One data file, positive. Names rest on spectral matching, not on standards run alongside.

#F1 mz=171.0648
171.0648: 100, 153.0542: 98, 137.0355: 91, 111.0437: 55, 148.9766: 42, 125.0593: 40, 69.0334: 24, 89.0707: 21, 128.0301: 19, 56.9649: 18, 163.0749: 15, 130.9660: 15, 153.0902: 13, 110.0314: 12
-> Ion formula C8H11O4+; adduct and structure open. It comes off at 1.2 min.
Possible structures for C8H10O4 [M+H]+ (probability): 3,4,4a,7,8,8a-hexahydropyrano[3,2-b]pyran-2,6-dione, O=C1CCC2OC(=O)CCC2O1, p=0.14 | 7a-methyl-3,3a,6,7-tetrahydrofuro[3,2-b]pyran-2,5-dione, CC12CCC(=O)OC1CC(=O)O2, p=0.04 | 5-(5-oxooxolan-2-yl)oxolan-2-one, O=C1CCC(C2CCC(=O)O2)O1, p=0.04 | something else, p=0.78
Fragment ions: 171.0648 = C8H11O4+ precursor | 153.0542 = C8H9O3+ (loss of H2O) | 125.0593 = C7H9O2+ (loss of CH2O2) | 111.0437 = C6H7O2+ (loss of C2H4O2) | 69.0334 = C4H5O+ (loss of C4H6O3)

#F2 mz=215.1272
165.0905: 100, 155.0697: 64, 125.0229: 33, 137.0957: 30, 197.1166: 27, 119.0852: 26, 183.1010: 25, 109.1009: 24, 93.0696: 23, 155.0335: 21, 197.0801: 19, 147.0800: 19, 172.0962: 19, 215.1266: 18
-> Likely formula C11H18O4 ([M+H]+, ion C11H19O4+). It comes off at 1.2 min.
Fragment ions: 215.1266 = C11H19O4+ precursor | 197.1166 = C11H17O3+ (loss of H2O) | 183.1010 = C10H15O3+ (loss of CH4O) | 165.0905 = C10H13O2+ (loss of CH6O2) | 155.0697 = C8H11O3+ (loss of C3H8O) | 147.0800 = C10H11O+ (loss of CH8O3) | 137.0957 = C9H13O+ (loss of C2H6O3) | 119.0852 = C9H11+ (loss of C2H8O4) | 109.1009 = C8H13+ (loss of C3H6O4) | 93.0696 = C7H9+ (loss of C4H10O4)

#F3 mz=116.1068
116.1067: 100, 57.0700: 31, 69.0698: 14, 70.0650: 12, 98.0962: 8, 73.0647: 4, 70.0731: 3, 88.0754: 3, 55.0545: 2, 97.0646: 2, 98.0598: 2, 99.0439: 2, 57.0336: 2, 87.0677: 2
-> Ion formula C6H14NO+; adduct and structure open. It comes off at 1.2 min.
Fragment ions: 116.1067 = C6H14NO+ precursor | 98.0962 = C6H12N+ (loss of H2O) | 88.0754 = C4H10NO+ (loss of C2H4) | 73.0647 = C4H9O+ (loss of C2H5N) | 70.0650 = C4H8N+ (loss of C2H6O) | 69.0698 = C5H9+ (loss of CH5NO) | 57.0700 = C4H9+ (loss of C2H5NO) | 57.0336 = C3H5O+ (loss of C3H9N) | 55.0545 = C4H7+ (loss of C2H7NO)

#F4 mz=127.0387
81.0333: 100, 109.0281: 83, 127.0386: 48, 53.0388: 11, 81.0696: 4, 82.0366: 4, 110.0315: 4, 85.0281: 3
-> Ion formula C6H7O3+; adduct and structure open. It comes off at 1.2 min.
Fragment ions: 127.0386 = C6H7O3+ precursor | 109.0281 = C6H5O2+ (loss of H2O) | 81.0333 = C5H5O+ (loss of CH2O2) | 53.0388 = C4H5+ (loss of C2H2O3)

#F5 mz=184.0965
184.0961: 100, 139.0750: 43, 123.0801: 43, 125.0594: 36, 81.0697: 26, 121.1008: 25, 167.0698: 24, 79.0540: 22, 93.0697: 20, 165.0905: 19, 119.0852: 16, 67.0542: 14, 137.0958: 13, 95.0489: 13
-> Ion formula C9H14NO3+; adduct and structure open. It comes off at 1.2 min.
Fragment ions: 184.0961 = C9H14NO3+ precursor | 167.0698 = C9H11O3+ (loss of NH3) | 139.0750 = C8H11O2+ (loss of CH3NO) | 125.0594 = C7H9O2+ (loss of C2H5NO) | 123.0801 = C8H11O+ (loss of CH3NO2) | 95.0489 = C6H7O+ (loss of C3H7NO2) | 93.0697 = C7H9+ (loss of C2H5NO3) | 81.0697 = C6H9+ (loss of C3H5NO3) | 79.0540 = C6H7+ (loss of C3H7NO3) | 67.0542 = C5H7+ (loss of C4H7NO3)

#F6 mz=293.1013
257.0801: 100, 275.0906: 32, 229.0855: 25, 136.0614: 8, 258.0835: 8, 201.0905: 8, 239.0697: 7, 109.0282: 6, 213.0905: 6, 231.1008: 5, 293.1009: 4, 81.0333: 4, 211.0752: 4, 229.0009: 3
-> Tentative: Altenuene (C15H16O6, [M+H]+), c1(O)cc(OC)cc2c1C(=O)OC1(C)CC(O)C(O)C=C21, or a close isomer. It comes off at 1.2 min.
Fragment ions: 293.1009 = C15H17O6+ precursor | 275.0906 = C15H15O5+ (loss of H2O) | 257.0801 = C15H13O4+ (loss of 2 H2O) | 239.0697 = C15H11O3+ (loss of 3 H2O) | 231.1008 = C14H15O3+ (loss of CH2O3) | 229.0855 = C14H13O3+ (loss of CH2O2 + H2O) | 213.0905 = C14H13O2+ (loss of CH4O4) | 211.0752 = C14H11O2+ (loss of CH6O4) | 201.0905 = C13H13O2+ (loss of C2H4O4)

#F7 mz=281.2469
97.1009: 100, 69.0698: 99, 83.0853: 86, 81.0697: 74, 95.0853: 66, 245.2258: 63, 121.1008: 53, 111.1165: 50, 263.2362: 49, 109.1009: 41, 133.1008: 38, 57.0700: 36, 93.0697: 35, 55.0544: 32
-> Ion formula C18H33O2+; adduct and structure open. It comes off at 1.2 min.
Fragment ions: 263.2362 = C18H31O+ (loss of H2O) | 245.2258 = C18H29+ (loss of 2 H2O) | 133.1008 = C10H13+ (loss of C8H20O2) | 111.1165 = C8H15+ (loss of C10H18O2) | 109.1009 = C8H13+ (loss of C10H20O2) | 97.1009 = C7H13+ (loss of C11H20O2) | 95.0853 = C7H11+ (loss of C11H22O2) | 93.0697 = C7H9+ (loss of C11H24O2) | 83.0853 = C6H11+ (loss of C12H22O2) | 81.0697 = C6H9+ | 69.0698 = C5H9+ | 57.0700 = C4H9+ | 55.0544 = C4H7+

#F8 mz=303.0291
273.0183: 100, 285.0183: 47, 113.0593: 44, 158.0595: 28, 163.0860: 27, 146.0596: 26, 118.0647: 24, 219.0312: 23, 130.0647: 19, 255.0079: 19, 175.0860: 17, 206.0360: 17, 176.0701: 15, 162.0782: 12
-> Likely formula C12H12Cl2N2O3 ([M+H]+, ion C12H13Cl2N2O3+). It comes off at 1.3 min.
Fragment ions: 285.0183 = C12H11Cl2N2O2+ (loss of H2O) | 273.0183 = C11H11Cl2N2O2+ (loss of CH2O) | 255.0079 = C11H9Cl2N2O+ (loss of CH4O2) | 219.0312 = C11H8ClN2O+ (loss of CH5ClO2) | 206.0360 = C11H9ClNO+ (loss of CH4ClNO2) | 176.0701 = C10H10NO2+ (loss of C2H3Cl2NO) | 175.0860 = C10H11N2O+ (loss of C2H2Cl2O2) | 163.0860 = C9H11N2O+ (loss of C3H2Cl2O2) | 162.0782 = C9H10N2O+• | 158.0595 = C10H8NO+ (loss of C2H5Cl2NO2) | 146.0596 = C9H8NO+ (loss of C3H5Cl2NO2) | 130.0647 = C9H8N+ (loss of C3H5Cl2NO3) | 118.0647 = C8H8N+ (loss of C4H5Cl2NO3) | 113.0593 = C6H9O2+ (loss of C6H4Cl2N2O)

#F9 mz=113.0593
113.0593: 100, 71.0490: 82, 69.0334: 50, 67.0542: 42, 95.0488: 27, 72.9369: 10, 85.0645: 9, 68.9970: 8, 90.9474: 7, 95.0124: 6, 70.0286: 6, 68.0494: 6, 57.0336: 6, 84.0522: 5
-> Ion formula C6H9O2+; adduct and structure open. It comes off at 1.3 min.
Fragment ions: 113.0593 = C6H9O2+ precursor | 95.0488 = C6H7O+ (loss of H2O) | 85.0645 = C5H9O+ (loss of CO) | 71.0490 = C4H7O+ (loss of C2H2O) | 69.0334 = C4H5O+ (loss of C2H4O) | 68.9970 = C3HO2+ (loss of C3H8) | 67.0542 = C5H7+ (loss of CH2O2) | 57.0336 = C3H5O+ (loss of C3H4O)

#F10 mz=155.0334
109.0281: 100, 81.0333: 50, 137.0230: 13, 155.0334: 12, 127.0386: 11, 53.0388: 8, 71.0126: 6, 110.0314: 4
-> Ion formula C7H7O4+; adduct and structure open. It comes off at 1.3 min.
Fragment ions: 155.0334 = C7H7O4+ precursor | 137.0230 = C7H5O3+ (loss of H2O) | 127.0386 = C6H7O3+ (loss of CO) | 109.0281 = C6H5O2+ (loss of CH2O2) | 81.0333 = C5H5O+ (loss of C2H2O3) | 71.0126 = C3H3O2+ (loss of C4H4O2) | 53.0388 = C4H5+ (loss of C3H2O4)

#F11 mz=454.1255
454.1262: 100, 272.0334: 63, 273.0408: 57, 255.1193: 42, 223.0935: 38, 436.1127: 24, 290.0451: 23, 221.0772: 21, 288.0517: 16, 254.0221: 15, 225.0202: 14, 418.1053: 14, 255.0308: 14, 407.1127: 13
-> Precursor ion composition C20H17FN7O5+; no structure assigned. It comes off at 1.3 min.
Fragment ions: 454.1262 = C20H17FN7O5+ precursor | 418.1053 = C20H13FN7O3+ (loss of 2 H2O) | 407.1127 = C19H14FN7O3+• | 221.0772 = C8H9N6O2+

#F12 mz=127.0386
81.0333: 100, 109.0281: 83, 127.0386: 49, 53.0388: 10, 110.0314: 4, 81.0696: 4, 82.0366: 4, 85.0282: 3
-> Ion formula C6H7O3+; adduct and structure open. It comes off at 1.4 min.
Fragment ions: 127.0386 = C6H7O3+ precursor | 109.0281 = C6H5O2+ (loss of H2O) | 81.0333 = C5H5O+ (loss of CH2O2) | 53.0388 = C4H5+ (loss of C2H2O3)

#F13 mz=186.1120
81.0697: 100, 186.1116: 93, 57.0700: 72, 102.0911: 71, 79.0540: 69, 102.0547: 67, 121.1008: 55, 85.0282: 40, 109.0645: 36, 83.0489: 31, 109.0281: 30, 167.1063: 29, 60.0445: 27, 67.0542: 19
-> Ion formula C9H16NO3+; adduct and structure open. It comes off at 1.4 min.
Fragment ions: 186.1116 = C9H16NO3+ precursor | 109.0645 = C7H9O+ (loss of C2H7NO2) | 109.0281 = C6H5O2+ (loss of C3H11NO) | 102.0911 = C5H12NO+ (loss of C4H4O2) | 102.0547 = C4H8NO2+ (loss of C5H8O) | 85.0282 = C4H5O2+ (loss of C5H11NO) | 83.0489 = C5H7O+ (loss of C4H9NO2) | 81.0697 = C6H9+ (loss of C3H7NO3) | 79.0540 = C6H7+ (loss of C3H9NO3) | 67.0542 = C5H7+ (loss of C4H9NO3) | 60.0445 = C2H6NO+ (loss of C7H10O2) | 57.0700 = C4H9+ (loss of C5H7NO3)

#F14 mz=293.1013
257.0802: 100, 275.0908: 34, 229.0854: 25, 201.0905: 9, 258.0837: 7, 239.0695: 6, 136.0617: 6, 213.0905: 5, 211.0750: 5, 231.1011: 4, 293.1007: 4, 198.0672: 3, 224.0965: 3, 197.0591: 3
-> Tentative: Altenuene (C15H16O6, [M+H]+), COc1cc(O)c2c(c1)C1=CC(O)C(O)CC1(C)OC2=O, or a close isomer. (Benzopyrans). It comes off at 1.4 min.
Fragment ions: 293.1007 = C15H17O6+ precursor | 275.0908 = C15H15O5+ (loss of H2O) | 257.0802 = C15H13O4+ (loss of 2 H2O) | 239.0695 = C15H11O3+ (loss of 3 H2O) | 231.1011 = C14H15O3+ (loss of CH2O3) | 229.0854 = C14H13O3+ (loss of CH2O2 + H2O) | 213.0905 = C14H13O2+ (loss of CH4O4) | 211.0750 = C14H11O2+ (loss of CH6O4) | 201.0905 = C13H13O2+ (loss of C2H4O4) | 197.0591 = C13H9O2+ (loss of C2H8O4)

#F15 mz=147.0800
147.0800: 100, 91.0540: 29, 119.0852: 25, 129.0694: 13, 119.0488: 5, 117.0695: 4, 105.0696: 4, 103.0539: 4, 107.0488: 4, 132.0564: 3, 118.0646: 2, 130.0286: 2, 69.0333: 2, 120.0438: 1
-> Ion formula C10H11O+; adduct and structure open. It comes off at 1.4 min.
Fragment ions: 147.0800 = C10H11O+ precursor | 129.0694 = C10H9+ (loss of H2O) | 119.0852 = C9H11+ (loss of CO) | 119.0488 = C8H7O+ (loss of C2H4) | 117.0695 = C9H9+ (loss of CH2O) | 107.0488 = C7H7O+ (loss of C3H4) | 105.0696 = C8H9+ (loss of C2H2O) | 103.0539 = C8H7+ (loss of C2H4O) | 91.0540 = C7H7+ (loss of C3H4O) | 69.0333 = C4H5O+ (loss of C6H6)

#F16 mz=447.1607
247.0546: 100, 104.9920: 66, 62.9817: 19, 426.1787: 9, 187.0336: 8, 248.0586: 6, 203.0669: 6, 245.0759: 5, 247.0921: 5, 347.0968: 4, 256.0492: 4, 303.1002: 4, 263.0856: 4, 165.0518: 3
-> No confident match or formula. It comes off at 1.4 min.

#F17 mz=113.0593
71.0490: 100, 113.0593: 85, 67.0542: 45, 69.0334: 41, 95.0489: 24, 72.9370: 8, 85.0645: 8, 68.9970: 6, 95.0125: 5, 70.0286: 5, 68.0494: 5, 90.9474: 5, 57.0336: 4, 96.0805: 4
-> Ion formula C6H9O2+; adduct and structure open. It comes off at 1.5 min.
Fragment ions: 113.0593 = C6H9O2+ precursor | 95.0489 = C6H7O+ (loss of H2O) | 85.0645 = C5H9O+ (loss of CO) | 71.0490 = C4H7O+ (loss of C2H2O) | 69.0334 = C4H5O+ (loss of C2H4O) | 68.9970 = C3HO2+ (loss of C3H8) | 67.0542 = C5H7+ (loss of CH2O2) | 57.0336 = C3H5O+ (loss of C3H4O)

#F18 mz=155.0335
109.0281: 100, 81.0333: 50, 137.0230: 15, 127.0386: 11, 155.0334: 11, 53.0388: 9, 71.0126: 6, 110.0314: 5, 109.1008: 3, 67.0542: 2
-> Ion formula C7H7O4+; adduct and structure open. It comes off at 1.5 min.
Fragment ions: 155.0334 = C7H7O4+ precursor | 137.0230 = C7H5O3+ (loss of H2O) | 127.0386 = C6H7O3+ (loss of CO) | 109.0281 = C6H5O2+ (loss of CH2O2) | 81.0333 = C5H5O+ (loss of C2H2O3) | 71.0126 = C3H3O2+ (loss of C4H4O2) | 53.0388 = C4H5+ (loss of C3H2O4)

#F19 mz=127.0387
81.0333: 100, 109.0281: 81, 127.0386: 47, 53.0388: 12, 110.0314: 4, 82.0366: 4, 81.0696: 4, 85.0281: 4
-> Ion formula C6H7O3+; adduct and structure open. It comes off at 1.6 min.
Fragment ions: 127.0386 = C6H7O3+ precursor | 109.0281 = C6H5O2+ (loss of H2O) | 81.0333 = C5H5O+ (loss of CH2O2) | 53.0388 = C4H5+ (loss of C2H2O3)

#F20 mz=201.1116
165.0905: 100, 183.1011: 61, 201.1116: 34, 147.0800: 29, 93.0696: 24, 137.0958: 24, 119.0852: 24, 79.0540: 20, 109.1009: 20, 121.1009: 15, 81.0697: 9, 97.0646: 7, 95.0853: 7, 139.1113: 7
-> Ion formula C10H17O4+; adduct and structure open. It comes off at 1.6 min.
Fragment ions: 201.1116 = C10H17O4+ precursor | 183.1011 = C10H15O3+ (loss of H2O) | 165.0905 = C10H13O2+ (loss of 2 H2O) | 147.0800 = C10H11O+ (loss of 3 H2O) | 139.1113 = C9H15O+ (loss of CH2O3) | 137.0958 = C9H13O+ (loss of CH2O2 + H2O) | 119.0852 = C9H11+ (loss of CH6O4) | 109.1009 = C8H13+ (loss of C2H4O4) | 97.0646 = C6H9O+ (loss of C4H8O3) | 95.0853 = C7H11+ (loss of C3H6O4) | 93.0696 = C7H9+ (loss of C3H8O4) | 81.0697 = C6H9+ (loss of C4H8O4) | 79.0540 = C6H7+ (loss of C4H10O4)

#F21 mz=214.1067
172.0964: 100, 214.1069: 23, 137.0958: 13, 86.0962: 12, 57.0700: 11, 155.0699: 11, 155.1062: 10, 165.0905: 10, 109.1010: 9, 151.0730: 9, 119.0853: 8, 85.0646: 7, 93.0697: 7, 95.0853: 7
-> Ion formula C10H16NO4+; adduct and structure open. It comes off at 1.6 min.
Fragment ions: 214.1069 = C10H16NO4+ precursor | 172.0964 = C8H14NO3+ (loss of C2H2O) | 155.1062 = C9H15O2+ (loss of CHNO2) | 155.0699 = C8H11O3+ (loss of C2H5NO) | 137.0958 = C9H13O+ (loss of CH3NO3) | 119.0853 = C9H11+ (loss of CH5NO4) | 109.1010 = C8H13+ (loss of C2H3NO4) | 95.0853 = C7H11+ (loss of C3H5NO4) | 93.0697 = C7H9+ (loss of C3H7NO4) | 86.0962 = C5H12N+ (loss of C5H4O4) | 85.0646 = C5H9O+ (loss of C5H7NO3) | 57.0700 = C4H9+ (loss of C6H7NO4)

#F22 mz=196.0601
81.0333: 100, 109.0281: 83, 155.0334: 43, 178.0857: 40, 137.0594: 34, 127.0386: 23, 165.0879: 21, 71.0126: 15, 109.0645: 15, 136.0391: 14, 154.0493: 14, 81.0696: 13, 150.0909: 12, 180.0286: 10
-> Ion formula C9H10NO4+; adduct and structure open. It comes off at 1.6 min.
Fragment ions: 180.0286 = C8H6NO4+ (loss of CH4) | 155.0334 = C7H7O4+ (loss of C2H3N) | 154.0493 = C7H8NO3+ (loss of C2H2O) | 137.0594 = C8H9O2+ (loss of CHNO2) | 136.0391 = C7H6NO2+ (loss of C2H4O2) | 127.0386 = C6H7O3+ (loss of C3H3NO) | 109.0645 = C7H9O+ (loss of C2HNO3) | 109.0281 = C6H5O2+ (loss of C3H5NO2) | 81.0696 = C6H9+ (loss of C3HNO4) | 81.0333 = C5H5O+ (loss of C4H5NO3) | 71.0126 = C3H3O2+ (loss of C6H7NO2)

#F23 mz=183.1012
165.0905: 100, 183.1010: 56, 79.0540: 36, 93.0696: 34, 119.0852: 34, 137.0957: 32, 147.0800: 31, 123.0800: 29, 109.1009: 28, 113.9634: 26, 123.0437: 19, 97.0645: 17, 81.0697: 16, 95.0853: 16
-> Ion formula C10H15O3+; adduct and structure open. It comes off at 1.6 min.
Fragment ions: 183.1010 = C10H15O3+ precursor | 165.0905 = C10H13O2+ (loss of H2O) | 147.0800 = C10H11O+ (loss of 2 H2O) | 137.0957 = C9H13O+ (loss of CH2O2) | 123.0800 = C8H11O+ (loss of C2H4O2) | 123.0437 = C7H7O2+ (loss of C3H8O) | 119.0852 = C9H11+ (loss of CH2O2 + H2O) | 109.1009 = C8H13+ (loss of C2H2O3) | 97.0645 = C6H9O+ (loss of C4H6O2) | 95.0853 = C7H11+ (loss of C3H4O3) | 93.0696 = C7H9+ (loss of C3H6O3) | 81.0697 = C6H9+ (loss of C4H6O3) | 79.0540 = C6H7+ (loss of C4H8O3)

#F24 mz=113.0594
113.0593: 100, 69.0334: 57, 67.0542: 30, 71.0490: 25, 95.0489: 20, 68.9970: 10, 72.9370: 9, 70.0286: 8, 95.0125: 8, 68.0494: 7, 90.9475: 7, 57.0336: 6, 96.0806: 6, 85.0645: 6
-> Ion formula C6H9O2+; adduct and structure open. It comes off at 1.6 min.
Possible structures for C6H10O3 [M+H-H2O]+ (probability): (Hydroxyethyl)methacrylate, C=C(C)C(=O)OCCO, p=0.14 | something else, p=0.86
Fragment ions: 113.0593 = C6H9O2+ precursor | 95.0489 = C6H7O+ (loss of H2O) | 85.0645 = C5H9O+ (loss of CO) | 71.0490 = C4H7O+ (loss of C2H2O) | 69.0334 = C4H5O+ (loss of C2H4O) | 68.9970 = C3HO2+ (loss of C3H8) | 67.0542 = C5H7+ (loss of CH2O2) | 57.0336 = C3H5O+ (loss of C3H4O)

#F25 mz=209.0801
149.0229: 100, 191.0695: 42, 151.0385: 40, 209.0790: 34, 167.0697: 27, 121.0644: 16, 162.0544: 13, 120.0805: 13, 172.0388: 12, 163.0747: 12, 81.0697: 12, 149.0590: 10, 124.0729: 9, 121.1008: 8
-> Precursor ion composition C11H13O4+; no structure assigned. It comes off at 1.6 min.
Fragment ions: 209.0790 = C11H13O4+ precursor | 191.0695 = C11H11O3+ (loss of H2O) | 167.0697 = C9H11O3+ (loss of C2H2O) | 163.0747 = C10H11O2+ (loss of CH2O2) | 151.0385 = C8H7O3+ (loss of C3H6O) | 149.0590 = C9H9O2+ (loss of C2H4O2) | 149.0229 = C8H5O3+ (loss of C3H8O) | 121.0644 = C8H9O+ (loss of C3H4O3) | 81.0697 = C6H9+ (loss of C5H4O4)

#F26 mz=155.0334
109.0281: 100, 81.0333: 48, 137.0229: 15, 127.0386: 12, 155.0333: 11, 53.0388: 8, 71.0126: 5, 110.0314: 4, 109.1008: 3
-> Ion formula C7H7O4+; adduct and structure open. It comes off at 1.6 min.
Fragment ions: 155.0333 = C7H7O4+ precursor | 137.0229 = C7H5O3+ (loss of H2O) | 127.0386 = C6H7O3+ (loss of CO) | 109.0281 = C6H5O2+ (loss of CH2O2) | 81.0333 = C5H5O+ (loss of C2H2O3) | 71.0126 = C3H3O2+ (loss of C4H4O2) | 53.0388 = C4H5+ (loss of C3H2O4)

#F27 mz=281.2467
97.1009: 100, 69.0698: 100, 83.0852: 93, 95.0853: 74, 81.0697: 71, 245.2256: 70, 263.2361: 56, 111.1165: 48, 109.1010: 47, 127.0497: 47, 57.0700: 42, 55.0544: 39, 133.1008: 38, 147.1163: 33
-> Ion formula C18H33O2+; adduct and structure open. Class: Fatty Acyls. It comes off at 1.7 min.
Fragment ions: 263.2361 = C18H31O+ (loss of H2O) | 245.2256 = C18H29+ (loss of 2 H2O) | 147.1163 = C11H15+ (loss of C7H18O2) | 133.1008 = C10H13+ (loss of C8H20O2) | 111.1165 = C8H15+ (loss of C10H18O2) | 109.1010 = C8H13+ (loss of C10H20O2) | 97.1009 = C7H13+ (loss of C11H20O2) | 95.0853 = C7H11+ (loss of C11H22O2) | 83.0852 = C6H11+ (loss of C12H22O2) | 81.0697 = C6H9+ | 69.0698 = C5H9+ | 57.0700 = C4H9+ | 55.0544 = C4H7+

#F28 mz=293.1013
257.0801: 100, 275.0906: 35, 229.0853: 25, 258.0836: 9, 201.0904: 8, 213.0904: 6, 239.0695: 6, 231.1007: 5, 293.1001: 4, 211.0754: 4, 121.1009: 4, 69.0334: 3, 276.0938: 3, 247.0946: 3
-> Level 3: C15H16O6 | [M+H]+ | Altenuene or isomer | COc1cc(O)c2c(c1)C1=CC(O)C(O)CC1(C)OC2=O. It comes off at 1.7 min.
Fragment ions: 293.1001 = C15H17O6+ precursor | 275.0906 = C15H15O5+ (loss of H2O) | 257.0801 = C15H13O4+ (loss of 2 H2O) | 239.0695 = C15H11O3+ (loss of 3 H2O) | 231.1007 = C14H15O3+ (loss of CH2O3) | 229.0853 = C14H13O3+ (loss of CH2O2 + H2O) | 213.0904 = C14H13O2+ (loss of CH4O4) | 211.0754 = C14H11O2+ (loss of CH6O4) | 201.0904 = C13H13O2+ (loss of C2H4O4) | 69.0334 = C4H5O+

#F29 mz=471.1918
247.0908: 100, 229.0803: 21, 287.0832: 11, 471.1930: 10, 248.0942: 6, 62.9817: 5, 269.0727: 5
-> No confident match or formula. It comes off at 1.7 min.

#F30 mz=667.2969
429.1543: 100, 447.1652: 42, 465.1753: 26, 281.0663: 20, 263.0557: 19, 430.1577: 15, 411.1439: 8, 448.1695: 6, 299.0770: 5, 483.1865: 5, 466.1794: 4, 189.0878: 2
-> No annotation. It comes off at 1.7 min.

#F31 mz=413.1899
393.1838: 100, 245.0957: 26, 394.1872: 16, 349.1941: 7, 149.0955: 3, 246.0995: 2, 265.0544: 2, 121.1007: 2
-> No annotation. It comes off at 1.7 min.

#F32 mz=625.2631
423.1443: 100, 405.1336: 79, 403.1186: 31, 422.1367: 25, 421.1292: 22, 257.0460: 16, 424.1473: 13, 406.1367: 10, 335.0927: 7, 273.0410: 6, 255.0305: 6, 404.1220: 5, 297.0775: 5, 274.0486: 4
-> No confident match or formula. It comes off at 1.7 min.

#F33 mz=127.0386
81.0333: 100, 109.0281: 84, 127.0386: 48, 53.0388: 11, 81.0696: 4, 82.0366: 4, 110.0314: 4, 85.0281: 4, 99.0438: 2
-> Ion formula C6H7O3+; adduct and structure open. It comes off at 1.7 min.
Fragment ions: 127.0386 = C6H7O3+ precursor | 109.0281 = C6H5O2+ (loss of H2O) | 81.0333 = C5H5O+ (loss of CH2O2) | 53.0388 = C4H5+ (loss of C2H2O3)

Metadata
Sample origin: Alternaria
MS platform: Q Exactive
Time: 3 weeks
Extract: ethyl acetate
Method: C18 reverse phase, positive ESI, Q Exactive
Material: fungal culture extract
Data set: Chemical and Genetic Fungal Diversity
Tags: LCMS, ALTERNARIA
Repository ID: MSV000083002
